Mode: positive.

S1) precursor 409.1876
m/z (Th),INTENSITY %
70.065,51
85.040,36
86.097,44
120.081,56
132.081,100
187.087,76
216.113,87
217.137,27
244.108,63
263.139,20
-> The ion is C22H25N4O4+. Class: Carboxylic acids and derivatives. Confidence 1.00. It comes off at 168 s.
Peak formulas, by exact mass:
- 70.065 = C4H8N+
- 85.040 = C3H5N2O+
- 86.097 = C5H12N+
- 120.081 = C8H10N+
- 132.081 = C9H10N+
- 187.087 = C11H11N2O+
- 216.113 = C12H14N3O+
- 244.108 = C13H14N3O2+
- 263.139 = C14H19N2O3+

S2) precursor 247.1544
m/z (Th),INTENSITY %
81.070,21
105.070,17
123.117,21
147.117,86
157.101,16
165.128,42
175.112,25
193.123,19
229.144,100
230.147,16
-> Likely formula C12H22O5 ([M+H]+, ion C12H23O5+). Confidence 0.98. It comes off at 170 s.
Chance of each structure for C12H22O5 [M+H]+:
- 3-hydroxydodecanedioic acid, O=C(O)CCCCCCCCC(O)CC(=O)O, p=0.30
- 6-hydroxydodecanedioic acid, O=C(O)CCCCCC(O)CCCCC(=O)O, p=0.08
- 5-hydroxydodecanedioic acid, O=C(O)CCCCCCC(O)CCCC(=O)O, p=0.05
- none of these, p=0.57
Peak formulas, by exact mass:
- 81.070 = C6H9+
- 105.070 = C8H9+
- 123.117 = C9H15+
- 147.117 = C11H15+
- 157.101 = C12H13+ loss of H10O5
- 165.128 = C11H17O+ loss of CH6O4
- 175.112 = C12H15O+ loss of H8O4
- 193.123 = C12H17O2+ loss of 3 H2O
- 229.144 = C12H21O4+ loss of H2O

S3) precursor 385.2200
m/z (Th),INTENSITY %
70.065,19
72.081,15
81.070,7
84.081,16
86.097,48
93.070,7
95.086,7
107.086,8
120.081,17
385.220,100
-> C16H29N6O5+ fits the precursor and fragments; [M+H]+ of C16H28N6O5. Structure not assigned. It comes off at 170 s.
Peak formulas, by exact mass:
- 70.065 = C4H8N+
- 72.081 = C4H10N+
- 81.070 = C6H9+
- 84.081 = C5H10N+
- 86.097 = C5H12N+
- 93.070 = C7H9+
- 95.086 = C7H11+
- 107.086 = C8H11+
- 120.081 = C8H10N+
- 385.220 = precursor

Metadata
Source: Mus musculus
MS platform: Q-Exactive
Study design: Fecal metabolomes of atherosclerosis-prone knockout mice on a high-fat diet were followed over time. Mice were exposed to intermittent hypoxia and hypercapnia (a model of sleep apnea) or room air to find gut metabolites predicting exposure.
Sample: material: feces
Study: assorted dataset
